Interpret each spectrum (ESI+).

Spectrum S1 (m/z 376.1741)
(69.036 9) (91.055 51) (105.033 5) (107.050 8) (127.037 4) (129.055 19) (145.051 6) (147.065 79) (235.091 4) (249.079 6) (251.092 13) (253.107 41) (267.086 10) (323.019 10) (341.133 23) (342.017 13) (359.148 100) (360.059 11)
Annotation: C20H26NO6+; most likely C20H22O6 as [M+NH4]+. No structure assigned. RT = 17.3 min.
Assigned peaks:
- 91.055 C7H7+
- 105.033 C7H5O+
- 107.050 C7H7O+
- 129.055 C6H9O3+
- 145.051 C6H9O4+
- 147.065 C6H11O4+
- 249.079 C13H13O5+
- 251.092 C13H15O5+
- 253.107 C13H17O5+
- 267.086 C13H15O6+
- 359.148 C20H23O6+ (loss of NH3)
Structure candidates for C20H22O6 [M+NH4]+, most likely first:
- OCC(O)C1OC(c2ccccc2)OC2COC(c3ccccc3)OC21 (0.16)
- OCC1OC(c2ccccc2)OC2COC(c3ccccc3)OC2C1O (0.06)
- OCC1OC(c2ccccc2)OCC2OC(c3ccccc3)OC2C1O (0.05)
- OC1COC(c2ccccc2)OCC2OC(c3ccccc3)OC2C1O (0.05)
- OCC1OC(c2ccccc2)OC2C(CO)OC(c3ccccc3)OC12 (0.04)
- something else (0.64)

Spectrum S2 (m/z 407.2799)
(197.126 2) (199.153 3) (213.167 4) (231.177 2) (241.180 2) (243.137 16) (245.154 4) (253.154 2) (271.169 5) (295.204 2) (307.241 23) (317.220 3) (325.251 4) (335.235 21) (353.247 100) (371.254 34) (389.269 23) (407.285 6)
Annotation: Tentative: 3-alpha-7-beta-12-keto (C24H38O5, [M+H]+), CC(CCC(=O)O)C1CCC2C3C(O)CC4CC(O)CCC4(C)C3CC(=O)C12C, or a close isomer. The spectrum does not separate it from 7-Ketodeoxycholic acid (CC(CCC(=O)O)C1CCC2C3C(=O)CC4CC(O)CCC4(C)C3CC(O)C12C). Compound class: Steroids and steroid derivatives. RT = 17.1 min.
Assigned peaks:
- 245.154 C16H21O2+
- 295.204 C21H27O+
- 307.241 C23H31+
- 325.251 C23H33O+ (loss of CH6O4)
- 335.235 C24H31O+ (loss of H8O4)
- 353.247 C24H33O2+ (loss of 3 H2O)
- 371.254 C24H35O3+ (loss of 2 H2O)
- 389.269 C24H37O4+ (loss of H2O)

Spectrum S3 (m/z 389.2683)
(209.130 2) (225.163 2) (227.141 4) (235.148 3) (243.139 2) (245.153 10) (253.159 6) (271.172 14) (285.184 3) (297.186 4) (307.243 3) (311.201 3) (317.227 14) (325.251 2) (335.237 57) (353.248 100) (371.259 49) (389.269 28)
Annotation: Composition C24H37O4+; not identified further. Class: Steroids and steroid derivatives. RT = 17.1 min.
Assigned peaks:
- 245.153 C16H21O2+
- 271.172 C18H23O2+
- 317.227 C24H29+ (loss of H8O4)
- 335.237 C24H31O+ (loss of 3 H2O)
- 353.248 C24H33O2+ (loss of 2 H2O)
- 371.259 C24H35O3+ (loss of H2O)
- 389.269 C24H37O4+ (precursor)

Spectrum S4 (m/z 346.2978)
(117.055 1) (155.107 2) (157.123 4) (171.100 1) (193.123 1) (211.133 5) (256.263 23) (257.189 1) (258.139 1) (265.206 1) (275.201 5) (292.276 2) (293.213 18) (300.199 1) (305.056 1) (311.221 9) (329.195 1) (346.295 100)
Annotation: No confident match or formula. RT = 17.3 min

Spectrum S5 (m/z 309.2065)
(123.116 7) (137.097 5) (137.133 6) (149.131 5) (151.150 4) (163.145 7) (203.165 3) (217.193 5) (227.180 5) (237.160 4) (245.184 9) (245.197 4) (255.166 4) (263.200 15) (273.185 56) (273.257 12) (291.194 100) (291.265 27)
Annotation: C18H29O4+; most likely C18H28O4 as [M+H]+. No structure assigned. RT = 16.8 min.
Assigned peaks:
- 123.116 C9H15+
- 137.097 C9H13O+
- 137.133 C10H17+
- 149.131 C11H17+
- 217.193 C16H25+ (loss of C2H4O4)
- 227.180 C17H23+ (loss of CH6O4)
- 263.200 C17H27O2+ (loss of CH2O2)
- 273.185 C18H25O2+ (loss of 2 H2O)
- 291.194 C18H27O3+ (loss of H2O)

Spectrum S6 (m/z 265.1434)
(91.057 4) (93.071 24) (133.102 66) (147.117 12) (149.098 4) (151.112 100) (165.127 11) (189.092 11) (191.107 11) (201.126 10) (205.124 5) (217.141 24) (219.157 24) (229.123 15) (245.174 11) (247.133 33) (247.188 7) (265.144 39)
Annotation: Composition C15H21O4+; not identified further. RT = 16.9 min.
Assigned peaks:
- 93.071 C7H9+
- 133.102 C10H13+
- 147.117 C11H15+
- 151.112 C10H15O+
- 165.127 C11H17O+
- 189.092 C12H13O2+ (loss of C3H8O2)
- 191.107 C12H15O2+ (loss of C3H6O2)
- 201.126 C14H17O+ (loss of CH2O2 + H2O)
- 205.124 C13H17O2+ (loss of C2H4O2)
- 229.123 C15H17O2+ (loss of 2 H2O)
- 247.133 C15H19O3+ (loss of H2O)
- 265.144 C15H21O4+ (precursor)

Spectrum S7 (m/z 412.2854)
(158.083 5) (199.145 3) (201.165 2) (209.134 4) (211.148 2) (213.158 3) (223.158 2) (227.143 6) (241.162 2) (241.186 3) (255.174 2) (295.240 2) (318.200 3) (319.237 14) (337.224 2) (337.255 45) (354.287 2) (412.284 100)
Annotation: Composition C26H38NO3+; not identified further. Class: Steroids and steroid derivatives. Possibly formed in the source. RT = 16.6 min.
Assigned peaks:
- 158.083 C7H12NO3+
- 209.134 C16H17+
- 227.143 C16H19O+
- 255.174 C18H23O+
- 295.240 C22H31+
- 337.255 C24H33O+ (loss of C2H5NO2)
- 412.284 C26H38NO3+ (precursor)

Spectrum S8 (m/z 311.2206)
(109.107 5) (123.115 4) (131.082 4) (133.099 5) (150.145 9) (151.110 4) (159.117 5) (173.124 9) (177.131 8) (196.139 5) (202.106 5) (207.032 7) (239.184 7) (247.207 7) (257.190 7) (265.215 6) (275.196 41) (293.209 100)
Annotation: C18H31O4+; most likely C18H30O4 as [M+H]+. No structure assigned. RT = 16.8 min.
Assigned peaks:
- 151.110 C10H15O+
- 159.117 C12H15+
- 247.207 C17H27O+ (loss of CH2O2 + H2O)
- 257.190 C18H25O+ (loss of 3 H2O)
- 265.215 C17H29O2+ (loss of CH2O2)
- 293.209 C18H29O3+ (loss of H2O)

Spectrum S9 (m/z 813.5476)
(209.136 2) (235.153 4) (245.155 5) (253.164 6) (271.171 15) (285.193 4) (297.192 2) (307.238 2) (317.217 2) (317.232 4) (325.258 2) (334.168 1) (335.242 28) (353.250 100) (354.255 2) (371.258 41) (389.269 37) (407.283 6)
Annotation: Composition C48H77O10+; not identified further. Class: Steroids and steroid derivatives. RT = 17.1 min.
Assigned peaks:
- 245.155 C16H21O2+
- 253.164 C11H25O6+
- 271.171 C18H23O2+
- 317.232 C17H33O5+
- 335.242 C17H35O6+
- 371.258 C24H35O3+
- 389.269 C24H37O4+
- 407.283 C24H39O5+

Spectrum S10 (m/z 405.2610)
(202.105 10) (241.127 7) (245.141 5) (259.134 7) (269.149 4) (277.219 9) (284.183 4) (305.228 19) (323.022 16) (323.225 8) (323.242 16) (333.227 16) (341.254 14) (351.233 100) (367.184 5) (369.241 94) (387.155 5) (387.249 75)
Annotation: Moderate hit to 3a-7,12-diketo-cholanic-acid, CC(CCC(=O)O)C1CCC2C3C(=O)CC4CC(O)CCC4(C)C3CC(=O)C12C; C24H36O5 as [M+H]+. The formula is firmer than the structure. (Steroids and steroid derivatives). RT = 16.7 min.
Assigned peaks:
- 259.134 C16H19O3+
- 305.228 C23H29+
- 351.233 C24H31O2+ (loss of 3 H2O)
- 369.241 C24H33O3+ (loss of 2 H2O)
- 387.249 C24H35O4+ (loss of H2O)

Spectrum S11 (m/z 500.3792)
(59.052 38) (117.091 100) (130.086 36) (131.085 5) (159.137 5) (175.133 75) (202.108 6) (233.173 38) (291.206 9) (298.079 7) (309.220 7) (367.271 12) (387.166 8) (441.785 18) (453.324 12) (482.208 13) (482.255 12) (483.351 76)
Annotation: Composition C24H54NO9+; not identified further. Class: Organooxygen compounds. RT = 17.0 min.
Assigned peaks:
- 117.091 C6H13O2+
- 131.085 C10H11+
- 159.137 C9H19O2+
- 175.133 C9H19O3+
- 202.108 C9H16NO4+
- 233.173 C12H25O4+
- 367.271 C18H39O7+
- 483.351 C24H51O9+ (loss of NH3)

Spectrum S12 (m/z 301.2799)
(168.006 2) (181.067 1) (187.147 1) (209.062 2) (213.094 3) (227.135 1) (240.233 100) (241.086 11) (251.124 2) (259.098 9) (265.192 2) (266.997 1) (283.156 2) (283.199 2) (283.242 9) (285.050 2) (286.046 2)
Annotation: Unknown. RT = 17.2 min

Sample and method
Acquired on: TripleTOF 5600
Method: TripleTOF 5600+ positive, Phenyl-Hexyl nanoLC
Run type: medium control
Material: culture medium
Treatment: 1 M NaCl (optimal)
Title: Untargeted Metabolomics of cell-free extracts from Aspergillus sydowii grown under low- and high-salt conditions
Tags: untargeted metabolomics, exometabolome, aspergillus
Accession: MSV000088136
